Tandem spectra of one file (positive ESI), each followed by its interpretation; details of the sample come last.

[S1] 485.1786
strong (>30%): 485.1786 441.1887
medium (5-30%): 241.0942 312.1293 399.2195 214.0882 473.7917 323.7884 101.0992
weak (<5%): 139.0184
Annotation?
No confident match or formula. Observed at 6.0 min.

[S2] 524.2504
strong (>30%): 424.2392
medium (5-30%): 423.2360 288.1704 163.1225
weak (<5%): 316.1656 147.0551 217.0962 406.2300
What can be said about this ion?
No annotation. Observed at 6.0 min.

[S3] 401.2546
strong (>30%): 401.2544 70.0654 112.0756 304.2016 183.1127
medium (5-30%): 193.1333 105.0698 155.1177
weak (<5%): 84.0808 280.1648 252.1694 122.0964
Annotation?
Peaks explained: 304.2016 C17H26N3O2+, 183.1127 C9H15N2O2+, 112.0756 C6H10NO+. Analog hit: a known compound | Cc1ccc(CNC(=O)C(C)NC(=O)C2CCN(C(=O)C(N)CC(C)C)CC2)cc1 | [M+H]+ | delta -16.0313 | -CH4. Formula C22H32N4O3, [M+H]+. The scaffold is a hypothesis. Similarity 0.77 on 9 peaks. Observed at 6.0 min.

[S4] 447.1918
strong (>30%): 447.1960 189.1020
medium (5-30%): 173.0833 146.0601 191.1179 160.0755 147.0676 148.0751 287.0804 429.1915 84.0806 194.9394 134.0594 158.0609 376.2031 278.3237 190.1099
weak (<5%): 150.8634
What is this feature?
Main product ions: 191.1179 C11H15N2O+, 189.1020 C11H13N2O+, 160.0755 C10H10NO+, 148.0751 C9H10NO+, 146.0601 C9H8NO+, 134.0594 C8H8NO+. [M+H]+ of C26H26N2O5; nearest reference O=C(COc1ccc2c3c(c(=O)oc2c1)CCCC3)N1CC2CC(C1)c1cccc(=O)n1C2, or a close isomer. Ambiguous: Cc1c(OCC(=O)N2CC3CC(C2)c2cccc(=O)n2C3)ccc2c3c(c(=O)oc12)CCC3 fits too. Compound class: Lupin alkaloids. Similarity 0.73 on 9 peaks. Observed at 6.0 min.

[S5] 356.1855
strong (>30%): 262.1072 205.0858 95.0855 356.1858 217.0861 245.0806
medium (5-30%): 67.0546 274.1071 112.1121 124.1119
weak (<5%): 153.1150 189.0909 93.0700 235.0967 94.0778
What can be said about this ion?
Ion formula C21H26NO4+; adduct and structure open. Class: Coumarins and derivatives. Confidence 0.99. Observed at 6.0 min.

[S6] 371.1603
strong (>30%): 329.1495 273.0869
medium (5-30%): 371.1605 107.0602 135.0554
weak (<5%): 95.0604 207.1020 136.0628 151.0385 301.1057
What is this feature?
Best ion formula, uncertain: C20H23N2O5+. Confidence 0.76. Observed at 6.0 min.

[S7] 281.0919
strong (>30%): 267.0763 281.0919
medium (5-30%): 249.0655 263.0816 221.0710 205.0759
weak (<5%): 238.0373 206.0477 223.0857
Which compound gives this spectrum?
Assigned ions: 267.0763 C15H11N2O3+, 249.0655 C15H9N2O2+. Likely formula C16H12N2O3 ([M+H]+, ion C16H13N2O3+). Confidence 0.93. Observed at 6.1 min.
Chance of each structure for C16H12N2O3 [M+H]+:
methyl 6-acetylphenazine-1-carboxylate, COC(=O)c1cccc2nc3c(C(C)=O)cccc3nc12, p=0.36
not listed, p=0.64

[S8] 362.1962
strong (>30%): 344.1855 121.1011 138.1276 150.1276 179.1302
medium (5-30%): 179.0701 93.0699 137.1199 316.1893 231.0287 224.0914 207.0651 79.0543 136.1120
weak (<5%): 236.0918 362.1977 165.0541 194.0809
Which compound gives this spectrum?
Fragment formulas: 344.1855 C20H26NO4+, 138.1276 C9H16N+, 121.1011 C9H13+. Likely formula C20H27NO5 ([M+H]+, ion C20H28NO5+). Confidence 0.99. Observed at 6.2 min.
Chance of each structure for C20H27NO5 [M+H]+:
COc1cc(C(C)=O)ccc1OCC(=O)N1CCC2(O)CCCCC2C1 (in silico), p=0.14
not listed, p=0.86

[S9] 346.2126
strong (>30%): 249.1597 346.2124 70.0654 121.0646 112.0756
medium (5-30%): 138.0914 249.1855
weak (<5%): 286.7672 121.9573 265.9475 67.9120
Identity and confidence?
Fragment formulas: 249.1597 C14H21N2O2+, 121.0646 C8H9O+, 70.0654 C4H8N+. Likely formula C19H27N3O3 ([M+H]+, ion C19H28N3O3+). Class: Carboxylic acids and derivatives. Confidence 1.00. Observed at 6.2 min.
Chance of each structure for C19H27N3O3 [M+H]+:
COc1ccccc1CNC(=O)C1CCN(C(=O)C2CCCN2)CC1 (in silico), p=0.15
not listed, p=0.85

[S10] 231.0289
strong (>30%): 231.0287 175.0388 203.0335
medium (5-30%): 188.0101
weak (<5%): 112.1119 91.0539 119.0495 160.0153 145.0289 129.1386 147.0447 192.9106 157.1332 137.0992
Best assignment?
Ion formula C12H7O5+; adduct and structure open. Confidence 1.00. Observed at 6.2 min.

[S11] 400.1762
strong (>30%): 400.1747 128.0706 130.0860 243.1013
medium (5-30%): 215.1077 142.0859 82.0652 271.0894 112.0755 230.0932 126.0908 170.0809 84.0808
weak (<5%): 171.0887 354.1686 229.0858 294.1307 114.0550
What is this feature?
Fragment formulas: 243.1013 C15H15O3+, 130.0860 C6H12NO2+, 128.0706 C6H10NO2+. [M+H]+ of C22H25NO6; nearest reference Cc1c(OCC(=O)N2CCC(C(=O)O)CC2)ccc2c3c(c(=O)oc12)CCCC3, or a close isomer. Class: Phenylpropanoids and polyketides > Coumarins and derivatives. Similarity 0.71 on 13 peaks. Observed at 6.3 min.

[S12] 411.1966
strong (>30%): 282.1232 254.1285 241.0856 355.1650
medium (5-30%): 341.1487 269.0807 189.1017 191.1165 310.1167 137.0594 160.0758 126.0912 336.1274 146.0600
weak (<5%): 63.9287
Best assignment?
Unassigned. Observed at 6.3 min.

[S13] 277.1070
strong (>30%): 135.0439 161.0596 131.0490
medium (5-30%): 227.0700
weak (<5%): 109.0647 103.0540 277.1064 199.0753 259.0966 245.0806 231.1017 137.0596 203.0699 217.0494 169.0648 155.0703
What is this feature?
Putatively 7,8-dihydromethysticin (C15H16O5, [M+H]+): COC1=CC(=O)OC(CCc2ccc3c(c2)OCO3)C1. (Phenylpropanoids and polyketides / Kavalactones). Observed at 6.3 min.

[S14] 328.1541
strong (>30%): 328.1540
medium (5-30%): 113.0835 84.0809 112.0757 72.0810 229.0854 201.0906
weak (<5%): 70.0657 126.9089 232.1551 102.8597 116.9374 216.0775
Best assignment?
Ion formula C19H22NO4+; adduct and structure open. Class: Coumarins and derivatives. Confidence 0.98. Observed at 6.3 min.

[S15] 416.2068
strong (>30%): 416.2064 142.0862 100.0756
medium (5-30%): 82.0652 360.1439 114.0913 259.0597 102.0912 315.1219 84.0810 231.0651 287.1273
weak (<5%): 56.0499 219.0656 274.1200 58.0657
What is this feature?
[M+H]+ of C23H29NO6; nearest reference Cc1c(C)c2c(OCC(=O)N3CCC(O)CC3)cc3c(c2oc1=O)CCC(C)(C)O3, or a close isomer. Belongs to Phenylpropanoids and polyketides > Coumarins and derivatives. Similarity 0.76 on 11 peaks. Observed at 6.5 min.

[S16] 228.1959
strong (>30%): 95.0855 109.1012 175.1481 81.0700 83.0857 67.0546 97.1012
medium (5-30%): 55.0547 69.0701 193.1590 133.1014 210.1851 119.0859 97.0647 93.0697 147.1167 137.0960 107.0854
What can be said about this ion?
Ion formula C13H26NO2+; adduct and structure open. Class: Fatty Acyls. Confidence 1.00. Observed at 6.5 min.

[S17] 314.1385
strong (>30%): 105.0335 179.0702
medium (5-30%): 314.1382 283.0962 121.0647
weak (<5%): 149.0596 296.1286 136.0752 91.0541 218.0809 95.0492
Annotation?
Fragment formulas: 179.0702 C10H11O3+, 105.0335 C7H5O+. Ion formula C18H20NO4+; adduct and structure open. Confidence 1.00. Observed at 6.6 min.

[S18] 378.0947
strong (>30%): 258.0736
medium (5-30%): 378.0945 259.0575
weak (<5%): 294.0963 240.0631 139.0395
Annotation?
Likely formula C19H17NO6 ([M+Na]+, ion C19H17NNaO6+). Class: Cinnamic acids and derivatives. Confidence 0.94. Observed at 6.6 min.
Chance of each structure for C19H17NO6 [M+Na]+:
COc1cc(C=CC(=O)NC(=O)c2ccccc2O)ccc1OC(C)=O, p=0.45
COc1cc(C=CC(=O)Nc2ccccc2C(=O)O)ccc1OC(C)=O (in silico), p=0.03
not listed, p=0.52

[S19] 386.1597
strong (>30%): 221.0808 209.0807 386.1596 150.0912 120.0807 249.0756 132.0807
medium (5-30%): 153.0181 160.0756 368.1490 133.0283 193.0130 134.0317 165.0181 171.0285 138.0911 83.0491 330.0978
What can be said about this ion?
Level 3: C21H23NO6 | [M+H]+ | O(CC(=O)Nc1ccc(CCO)cc1)c1cc(O)c2c(c1)OC(C)(C)CC2=O or isomer. (Benzopyrans). Observed at 6.6 min.

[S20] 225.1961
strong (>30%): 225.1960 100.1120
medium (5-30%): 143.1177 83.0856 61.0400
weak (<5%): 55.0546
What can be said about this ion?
Peaks explained: 143.1177 C7H15N2O+, 100.1120 C6H14N+, 83.0856 C6H11+. Dicyclohexylurea, O=C(NC1CCCCC1)NC1CCCCC1; C13H24N2O, [M+H]+. No standard was run. Class: Organic carbonic acids and derivatives. Confidence 0.99. Observed at 6.6 min.
Chance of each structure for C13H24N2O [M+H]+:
Dicyclohexylurea, O=C(NC1CCCCC1)NC1CCCCC1, p=0.99
not listed, p=0.01

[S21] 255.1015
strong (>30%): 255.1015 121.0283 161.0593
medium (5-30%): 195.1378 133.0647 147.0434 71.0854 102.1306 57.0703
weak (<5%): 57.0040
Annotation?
Fragments: 161.0593 C10H9O2+, 133.0647 C9H9O+, 121.0283 C7H5O2+. Likely formula C16H14O3 ([M+H]+, ion C16H15O3+). Class: Linear 1,3-diarylpropanoids. Confidence 0.99. Observed at 6.7 min.
Chance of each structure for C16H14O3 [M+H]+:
2'-Hydroxy-4-methoxychalcone, COc1ccc(C=CC(=O)c2ccccc2O)cc1, p=0.11
1-(4-hydroxyphenyl)-3-(4-methoxyphenyl)prop-2-en-1-one, COc1ccc(C=CC(=O)c2ccc(O)cc2)cc1, p=0.05
not listed, p=0.84

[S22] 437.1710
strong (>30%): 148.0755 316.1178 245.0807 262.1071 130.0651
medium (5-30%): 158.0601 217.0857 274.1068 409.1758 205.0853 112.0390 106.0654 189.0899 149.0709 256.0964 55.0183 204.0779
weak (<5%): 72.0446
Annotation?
Main product ions: 316.1178 C17H18NO5+, 245.0807 C14H13O4+, 148.0755 C9H10NO+. Best ion formula, uncertain: C24H25N2O6+. Confidence 0.87. Observed at 6.7 min.

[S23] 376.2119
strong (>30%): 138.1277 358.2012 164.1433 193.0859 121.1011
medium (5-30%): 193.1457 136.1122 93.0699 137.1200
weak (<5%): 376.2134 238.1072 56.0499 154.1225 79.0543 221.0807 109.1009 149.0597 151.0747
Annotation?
Likely formula C21H29NO5 ([M+H]+, ion C21H30NO5+). Confidence 0.99. Observed at 6.8 min.
Chance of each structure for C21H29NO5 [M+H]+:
COc1cc(C(C)=O)ccc1OC(C)C(=O)N1CCC2(O)CCCCC2C1 (in silico), p=0.13
not listed, p=0.87

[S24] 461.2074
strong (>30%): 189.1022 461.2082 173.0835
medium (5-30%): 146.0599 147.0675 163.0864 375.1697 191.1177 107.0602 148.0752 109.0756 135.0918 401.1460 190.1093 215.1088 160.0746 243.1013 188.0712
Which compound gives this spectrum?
Assigned ions: 243.1013 C15H15O3+, 191.1177 C11H15N2O+, 189.1022 C11H13N2O+, 160.0746 C10H10NO+, 148.0752 C9H10NO+, 146.0599 C9H8NO+. C27H28N2O5, [M+H]+: Cc1c(OCC(=O)N2CC3CC(C2)c2cccc(=O)n2C3)ccc2c3c(c(=O)oc12)CCCC3 or an isomer (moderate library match). Compound class: Lupin alkaloids. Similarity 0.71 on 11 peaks. Observed at 6.8 min.

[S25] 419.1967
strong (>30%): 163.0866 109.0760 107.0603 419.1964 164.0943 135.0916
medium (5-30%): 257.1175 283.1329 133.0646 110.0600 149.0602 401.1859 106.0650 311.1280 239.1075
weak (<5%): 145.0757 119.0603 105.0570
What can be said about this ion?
Assigned ions: 283.1329 C18H19O3+, 257.1175 C16H17O3+, 163.0866 C9H11N2O+, 135.0916 C8H11N2+, 109.0760 C6H9N2+, 107.0603 C6H7N2+. Likely formula C25H26N2O4 ([M+H]+, ion C25H27N2O4+). Confidence 0.78. Observed at 6.8 min.

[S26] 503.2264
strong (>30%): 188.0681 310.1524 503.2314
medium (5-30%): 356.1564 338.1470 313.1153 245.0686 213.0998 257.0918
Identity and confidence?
No confident match or formula. Observed at 6.8 min.

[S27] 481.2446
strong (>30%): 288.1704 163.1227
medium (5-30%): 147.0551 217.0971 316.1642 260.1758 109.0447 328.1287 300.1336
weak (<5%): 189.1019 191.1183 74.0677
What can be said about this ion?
C26H32N4O5, [M+H]+: CC(C)C(NC(=O)N1c2ccccc2NC(=O)C1C(C)C)C(=O)NC(Cc1ccccc1)C(=O)O or an isomer (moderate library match). Class: Carboxylic acids and derivatives. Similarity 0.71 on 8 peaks. Observed at 6.8 min.

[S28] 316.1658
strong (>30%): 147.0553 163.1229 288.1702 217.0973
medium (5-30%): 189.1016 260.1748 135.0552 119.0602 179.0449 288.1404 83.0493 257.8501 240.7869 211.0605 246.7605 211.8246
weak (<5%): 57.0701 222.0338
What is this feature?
Best ion formula, uncertain: C17H22N3O3+. Confidence 0.56. Observed at 6.9 min.
Chance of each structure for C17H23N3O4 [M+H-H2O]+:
CC(C)C(NC(=O)N1c2ccccc2NC(=O)C1C(C)C)C(=O)O, p=0.26
not listed, p=0.74

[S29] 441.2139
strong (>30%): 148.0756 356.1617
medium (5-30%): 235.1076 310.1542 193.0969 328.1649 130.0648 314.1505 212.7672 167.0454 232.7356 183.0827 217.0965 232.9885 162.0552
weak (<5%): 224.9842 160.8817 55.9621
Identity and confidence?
Not annotated. Observed at 6.9 min.

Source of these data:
Acquired on: Q Exactive
Study design: A mixture of natural products from an NIH library was exposed to UV light and compared with the unexposed mixture. Acetonitrile solvent blanks were run alongside. The aim is to track photochemical transformation of the compounds.
Preparation in this study: Natural product library mixture, with and without UV exposure, analysed by LC-MS on a Q Exactive.
Treatment: UV light exposure
Material: natural products mixture
Project: NIH Natural products mixture exposed to UV light
Repository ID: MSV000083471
